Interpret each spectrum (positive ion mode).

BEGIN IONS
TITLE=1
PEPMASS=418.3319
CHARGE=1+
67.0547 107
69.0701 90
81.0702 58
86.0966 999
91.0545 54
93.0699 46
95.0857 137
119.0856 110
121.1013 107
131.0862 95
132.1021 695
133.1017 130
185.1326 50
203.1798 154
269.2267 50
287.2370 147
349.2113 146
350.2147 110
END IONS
Ion C26H44NO3+, likely [M+H]+ of C26H43NO3; structure open. Likely class: Carboxylic acids and derivatives. Elutes at 7.8 min.
Annotated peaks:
m/z 287.2370 C20H31O+
m/z 269.2267 C20H29+
m/z 203.1798 C15H23+
m/z 185.1326 C14H17+
m/z 133.1017 C10H13+
m/z 132.1021 C6H14NO2+
m/z 131.0862 C10H11+
m/z 121.1013 C9H13+
m/z 119.0856 C9H11+
m/z 95.0857 C7H11+
m/z 93.0699 C7H9+
m/z 91.0545 C7H7+
m/z 86.0966 C5H12N+
m/z 81.0702 C6H9+
m/z 69.0701 C5H9+
m/z 67.0547 C5H7+

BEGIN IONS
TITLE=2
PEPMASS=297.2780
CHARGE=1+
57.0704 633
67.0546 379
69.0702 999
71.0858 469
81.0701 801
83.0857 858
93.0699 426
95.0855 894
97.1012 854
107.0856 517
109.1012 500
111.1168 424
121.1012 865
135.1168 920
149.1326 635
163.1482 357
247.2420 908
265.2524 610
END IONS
Composition C19H37O2+; not identified further. Elutes at 7.9 min.
Annotated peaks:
m/z 265.2524 C18H33O+
m/z 247.2420 C18H31+
m/z 163.1482 C12H19+
m/z 149.1326 C11H17+
m/z 135.1168 C10H15+
m/z 121.1012 C9H13+
m/z 111.1168 C8H15+
m/z 109.1012 C8H13+
m/z 107.0856 C8H11+
m/z 97.1012 C7H13+
m/z 95.0855 C7H11+
m/z 93.0699 C7H9+
m/z 83.0857 C6H11+
m/z 81.0701 C6H9+
m/z 71.0858 C5H11+
m/z 69.0702 C5H9+
m/z 67.0546 C5H7+
m/z 57.0704 C4H9+

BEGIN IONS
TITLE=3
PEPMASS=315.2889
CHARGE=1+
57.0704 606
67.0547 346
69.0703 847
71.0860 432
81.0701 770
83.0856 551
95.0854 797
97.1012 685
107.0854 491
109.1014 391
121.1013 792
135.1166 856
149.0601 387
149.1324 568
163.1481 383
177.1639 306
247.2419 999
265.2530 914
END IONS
Ion C19H39O3+, likely [M+H]+ of C19H38O3; structure open. Elutes at 7.9 min.
Possible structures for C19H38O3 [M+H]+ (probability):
methyl 8-hydroxyoctadecanoate, CCCCCCCCCCC(O)CCCCCCC(=O)OC 0.06
methyl (9R)-9-hydroxyoctadecanoate, CCCCCCCCCC(O)CCCCCCCC(=O)OC 0.04
methyl 13-hydroxyoctadecanoate, CCCCCC(O)CCCCCCCCCCCC(=O)OC 0.03
Octadecanoic acid, 7-hydroxy-, methyl ester, CCCCCCCCCCCC(O)CCCCCC(=O)OC 0.03
something else 0.84
Annotated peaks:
m/z 265.2530 C18H33O+
m/z 247.2419 C18H31+
m/z 163.1481 C12H19+
m/z 149.1324 C11H17+
m/z 135.1166 C10H15+
m/z 121.1013 C9H13+
m/z 109.1014 C8H13+
m/z 107.0854 C8H11+
m/z 97.1012 C7H13+
m/z 95.0854 C7H11+
m/z 83.0856 C6H11+
m/z 81.0701 C6H9+
m/z 71.0860 C5H11+
m/z 69.0703 C5H9+
m/z 67.0547 C5H7+
m/z 57.0704 C4H9+

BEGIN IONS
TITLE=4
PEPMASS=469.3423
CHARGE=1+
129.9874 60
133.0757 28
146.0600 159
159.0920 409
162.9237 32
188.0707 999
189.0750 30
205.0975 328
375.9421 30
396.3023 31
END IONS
Ion C29H45N2O3+, likely [M+H]+ of C29H44N2O3; structure open. Likely class: Carboxylic acids and derivatives. Elutes at 8.0 min.
Annotated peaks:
m/z 205.0975 C11H13N2O2+
m/z 188.0707 C11H10NO2+
m/z 159.0920 C10H11N2+
m/z 146.0600 C9H8NO+

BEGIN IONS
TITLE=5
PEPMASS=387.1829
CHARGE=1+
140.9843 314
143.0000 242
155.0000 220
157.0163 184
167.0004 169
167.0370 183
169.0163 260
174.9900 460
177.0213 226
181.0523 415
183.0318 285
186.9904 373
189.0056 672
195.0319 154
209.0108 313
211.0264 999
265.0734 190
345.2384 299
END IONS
Unknown. Elutes at 8.1 min.

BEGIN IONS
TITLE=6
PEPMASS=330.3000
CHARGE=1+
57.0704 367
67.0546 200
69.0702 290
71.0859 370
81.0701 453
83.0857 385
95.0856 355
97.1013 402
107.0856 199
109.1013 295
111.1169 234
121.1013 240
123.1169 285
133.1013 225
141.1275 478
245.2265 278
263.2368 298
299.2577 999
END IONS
Ion C19H40NO3+, likely [M+NH4]+ of C19H36O3; structure open. Elutes at 8.1 min.
Annotated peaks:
m/z 299.2577 C18H35O3+
m/z 263.2368 C18H31O+
m/z 245.2265 C18H29+
m/z 141.1275 C9H17O+
m/z 133.1013 C10H13+
m/z 123.1169 C9H15+
m/z 121.1013 C9H13+
m/z 111.1169 C8H15+
m/z 109.1013 C8H13+
m/z 107.0856 C8H11+
m/z 97.1013 C7H13+
m/z 95.0856 C7H11+
m/z 83.0857 C6H11+
m/z 81.0701 C6H9+
m/z 71.0859 C5H11+
m/z 69.0702 C5H9+
m/z 67.0546 C5H7+
m/z 57.0704 C4H9+

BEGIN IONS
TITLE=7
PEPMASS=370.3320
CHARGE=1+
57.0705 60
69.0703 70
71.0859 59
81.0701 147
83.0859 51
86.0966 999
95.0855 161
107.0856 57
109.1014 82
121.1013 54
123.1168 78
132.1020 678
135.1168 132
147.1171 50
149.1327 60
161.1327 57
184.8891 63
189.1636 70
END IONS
Ion C22H44NO3+, likely [M+H]+ of C22H43NO3; structure open. Likely class: Carboxylic acids and derivatives. Elutes at 8.1 min.
Possible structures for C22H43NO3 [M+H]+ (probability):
Leu-C16:0, CCCCCCCCCCCCCCCC(=O)NC(CC(C)C)C(=O)O 0.30
N-Palmitoyl isoleucine, CCCCCCCCCCCCCCCC(=O)NC(C(=O)O)C(C)CC 0.09
something else 0.61
Annotated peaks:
m/z 189.1636 C14H21+
m/z 161.1327 C12H17+
m/z 149.1327 C11H17+
m/z 147.1171 C11H15+
m/z 135.1168 C10H15+
m/z 132.1020 C6H14NO2+
m/z 123.1168 C9H15+
m/z 121.1013 C9H13+
m/z 109.1014 C8H13+
m/z 107.0856 C8H11+
m/z 95.0855 C7H11+
m/z 86.0966 C5H12N+
m/z 83.0859 C6H11+
m/z 81.0701 C6H9+
m/z 71.0859 C5H11+
m/z 69.0703 C5H9+
m/z 57.0705 C4H9+

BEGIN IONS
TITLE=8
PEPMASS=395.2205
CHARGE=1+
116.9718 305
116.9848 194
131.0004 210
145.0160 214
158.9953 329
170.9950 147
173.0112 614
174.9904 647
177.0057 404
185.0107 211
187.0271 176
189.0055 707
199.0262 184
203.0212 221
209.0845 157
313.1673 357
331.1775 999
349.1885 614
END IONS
Not annotated. Elutes at 8.2 min.

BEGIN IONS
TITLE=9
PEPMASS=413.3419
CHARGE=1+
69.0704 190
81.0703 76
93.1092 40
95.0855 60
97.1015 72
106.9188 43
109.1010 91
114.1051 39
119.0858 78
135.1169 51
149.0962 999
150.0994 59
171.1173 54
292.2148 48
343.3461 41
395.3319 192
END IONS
Composition C28H45O2+; not identified further. Elutes at 8.3 min.
Annotated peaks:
m/z 395.3319 C28H43O+
m/z 171.1173 C13H15+
m/z 149.0962 C10H13O+
m/z 135.1169 C10H15+
m/z 119.0858 C9H11+
m/z 109.1010 C8H13+
m/z 97.1015 C7H13+
m/z 95.0855 C7H11+
m/z 81.0703 C6H9+
m/z 69.0704 C5H9+

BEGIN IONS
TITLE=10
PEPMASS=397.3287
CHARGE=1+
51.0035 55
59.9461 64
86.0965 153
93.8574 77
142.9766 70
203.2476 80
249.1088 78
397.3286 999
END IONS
No confident match or formula. Elutes at 8.4 min.

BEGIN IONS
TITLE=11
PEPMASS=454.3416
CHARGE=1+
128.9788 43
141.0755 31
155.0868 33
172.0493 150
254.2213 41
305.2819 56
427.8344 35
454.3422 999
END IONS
Not annotated. Elutes at 8.4 min.

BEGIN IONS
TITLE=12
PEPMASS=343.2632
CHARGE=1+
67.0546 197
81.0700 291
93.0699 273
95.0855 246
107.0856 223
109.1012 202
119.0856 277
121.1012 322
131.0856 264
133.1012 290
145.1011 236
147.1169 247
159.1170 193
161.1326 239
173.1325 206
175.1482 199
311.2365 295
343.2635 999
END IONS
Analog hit: FA 20:5 ethyl ester | [M+H]+ | delta +12.0000 | +C. 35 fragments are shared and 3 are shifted. Formula C23H34O2, [M+H]+. Treat the relationship as a lead only. Elutes at 8.6 min.
Annotated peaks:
m/z 343.2635 C23H35O2+ (precursor)
m/z 175.1482 C13H19+
m/z 173.1325 C13H17+
m/z 161.1326 C12H17+
m/z 159.1170 C12H15+
m/z 147.1169 C11H15+
m/z 145.1011 C11H13+
m/z 133.1012 C10H13+
m/z 131.0856 C10H11+
m/z 121.1012 C9H13+
m/z 119.0856 C9H11+
m/z 109.1012 C8H13+
m/z 107.0856 C8H11+
m/z 95.0855 C7H11+
m/z 93.0699 C7H9+
m/z 81.0700 C6H9+
m/z 67.0546 C5H7+

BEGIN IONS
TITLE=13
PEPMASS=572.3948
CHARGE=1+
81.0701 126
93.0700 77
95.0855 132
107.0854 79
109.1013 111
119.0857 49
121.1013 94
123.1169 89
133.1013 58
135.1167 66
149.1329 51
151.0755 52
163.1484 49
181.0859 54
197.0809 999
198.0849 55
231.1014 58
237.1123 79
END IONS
Ion C34H54NO6+, likely [M+NH4]+ of C34H50O6; structure open. Elutes at 8.6 min.
Annotated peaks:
m/z 237.1123 C13H17O4+
m/z 231.1014 C14H15O3+
m/z 197.0809 C10H13O4+
m/z 181.0859 C10H13O3+
m/z 163.1484 C12H19+
m/z 151.0755 C9H11O2+
m/z 149.1329 C11H17+
m/z 135.1167 C10H15+
m/z 133.1013 C10H13+
m/z 123.1169 C9H15+
m/z 121.1013 C9H13+
m/z 119.0857 C9H11+
m/z 109.1013 C8H13+
m/z 107.0854 C8H11+
m/z 95.0855 C7H11+
m/z 93.0700 C7H9+
m/z 81.0701 C6H9+

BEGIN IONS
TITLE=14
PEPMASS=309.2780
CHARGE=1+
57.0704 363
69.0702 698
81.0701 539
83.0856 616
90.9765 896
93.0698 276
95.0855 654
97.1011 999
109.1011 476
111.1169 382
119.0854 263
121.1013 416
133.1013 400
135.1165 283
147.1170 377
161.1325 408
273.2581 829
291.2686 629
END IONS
Composition C20H37O2+; not identified further. Elutes at 8.7 min.
Annotated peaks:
m/z 291.2686 C20H35O+
m/z 273.2581 C20H33+
m/z 161.1325 C12H17+
m/z 147.1170 C11H15+
m/z 135.1165 C10H15+
m/z 133.1013 C10H13+
m/z 121.1013 C9H13+
m/z 119.0854 C9H11+
m/z 111.1169 C8H15+
m/z 109.1011 C8H13+
m/z 97.1011 C7H13+
m/z 95.0855 C7H11+
m/z 93.0698 C7H9+
m/z 83.0856 C6H11+
m/z 81.0701 C6H9+
m/z 69.0702 C5H9+
m/z 57.0704 C4H9+

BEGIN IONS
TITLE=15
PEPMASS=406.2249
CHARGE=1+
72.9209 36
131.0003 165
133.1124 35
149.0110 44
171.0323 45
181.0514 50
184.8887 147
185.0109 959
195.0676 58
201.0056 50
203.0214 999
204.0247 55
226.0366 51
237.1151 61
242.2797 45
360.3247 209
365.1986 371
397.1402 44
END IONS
Not annotated. Elutes at 8.7 min.

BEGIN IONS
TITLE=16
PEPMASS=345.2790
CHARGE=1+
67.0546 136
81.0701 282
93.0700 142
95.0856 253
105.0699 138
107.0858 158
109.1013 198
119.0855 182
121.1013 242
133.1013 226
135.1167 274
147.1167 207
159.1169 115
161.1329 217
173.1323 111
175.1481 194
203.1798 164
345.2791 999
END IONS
Composition C23H37O2+; not identified further. Elutes at 8.8 min.
Annotated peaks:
m/z 345.2791 C23H37O2+ (precursor)
m/z 203.1798 C15H23+
m/z 175.1481 C13H19+
m/z 173.1323 C13H17+
m/z 161.1329 C12H17+
m/z 159.1169 C12H15+
m/z 147.1167 C11H15+
m/z 135.1167 C10H15+
m/z 133.1013 C10H13+
m/z 121.1013 C9H13+
m/z 119.0855 C9H11+
m/z 109.1013 C8H13+
m/z 107.0858 C8H11+
m/z 105.0699 C8H9+
m/z 95.0856 C7H11+
m/z 93.0700 C7H9+
m/z 81.0701 C6H9+
m/z 67.0546 C5H7+

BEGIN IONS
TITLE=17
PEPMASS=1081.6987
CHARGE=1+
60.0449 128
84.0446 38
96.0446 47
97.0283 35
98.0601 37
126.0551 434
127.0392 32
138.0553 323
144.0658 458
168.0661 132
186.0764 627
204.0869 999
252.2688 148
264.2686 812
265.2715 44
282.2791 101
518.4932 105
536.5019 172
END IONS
Composition C54H101N2O19+; not identified further. Likely class: Sphingolipids. Elutes at 8.9 min.
Annotated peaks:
m/z 518.4932 C34H64NO2+
m/z 282.2791 C18H36NO+
m/z 264.2686 C18H34N+
m/z 252.2688 C17H34N+
m/z 204.0869 C8H14NO5+
m/z 186.0764 C8H12NO4+
m/z 168.0661 C8H10NO3+
m/z 144.0658 C6H10NO3+
m/z 138.0553 C7H8NO2+
m/z 126.0551 C6H8NO2+
m/z 96.0446 C5H6NO+
m/z 60.0449 C2H6NO+

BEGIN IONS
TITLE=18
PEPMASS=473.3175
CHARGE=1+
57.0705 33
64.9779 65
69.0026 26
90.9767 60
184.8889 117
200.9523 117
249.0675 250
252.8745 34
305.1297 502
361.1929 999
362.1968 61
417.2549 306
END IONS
Ion C29H46O3P+, likely [M+H]+ of C29H45O3P; structure open. Elutes at 9.0 min.
Possible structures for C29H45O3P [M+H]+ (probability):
CC(C)(C)c1ccc(OP(C)(=O)Oc2ccc(C(C)(C)C)cc2C(C)(C)C)c(C(C)(C)C)c1 0.25
bis(2,4-ditert-butylphenyl) methyl phosphite, COP(Oc1ccc(C(C)(C)C)cc1C(C)(C)C)Oc1ccc(C(C)(C)C)cc1C(C)(C)C 0.14
Cc1cc(C(C)(C)C)c(OP(O)Oc2ccc(C(C)(C)C)cc2C(C)(C)C)c(C(C)(C)C)c1 0.11
something else 0.50
Annotated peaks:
m/z 417.2549 C25H38O3P+
m/z 361.1929 C21H30O3P+
m/z 305.1297 C17H22O3P+
m/z 249.0675 C13H14O3P+

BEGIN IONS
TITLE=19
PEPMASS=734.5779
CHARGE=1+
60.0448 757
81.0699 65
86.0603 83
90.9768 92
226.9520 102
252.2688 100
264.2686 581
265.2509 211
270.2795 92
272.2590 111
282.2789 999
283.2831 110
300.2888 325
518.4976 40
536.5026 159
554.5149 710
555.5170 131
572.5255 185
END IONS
Ion C40H80NO10+, likely [M+H]+ of C40H79NO10; structure open. Elutes at 9.2 min.
Annotated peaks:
m/z 572.5255 C34H70NO5+
m/z 554.5149 C34H68NO4+
m/z 536.5026 C34H66NO3+
m/z 300.2888 C18H38NO2+
m/z 282.2789 C18H36NO+
m/z 272.2590 C16H34NO2+
m/z 270.2795 C17H36NO+
m/z 264.2686 C18H34N+
m/z 252.2688 C17H34N+
m/z 86.0603 C4H8NO+
m/z 81.0699 C6H9+
m/z 60.0448 C2H6NO+

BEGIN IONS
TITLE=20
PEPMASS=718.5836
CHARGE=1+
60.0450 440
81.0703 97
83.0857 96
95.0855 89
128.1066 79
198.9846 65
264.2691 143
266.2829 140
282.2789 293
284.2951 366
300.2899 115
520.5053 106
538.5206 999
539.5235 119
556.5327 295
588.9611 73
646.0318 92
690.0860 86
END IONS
Lipid HexCer 34:0;O3 (C40H79NO9, [M+H]+); chains and positions are not fixed. Elutes at 9.3 min.
Annotated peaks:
m/z 556.5327 C34H70NO4+
m/z 538.5206 C34H68NO3+
m/z 300.2899 C18H38NO2+
m/z 284.2951 C18H38NO+
m/z 282.2789 C18H36NO+
m/z 266.2829 C18H36N+
m/z 264.2691 C18H34N+
m/z 128.1066 C7H14NO+
m/z 95.0855 C7H11+
m/z 83.0857 C6H11+
m/z 81.0703 C6H9+
m/z 60.0450 C2H6NO+
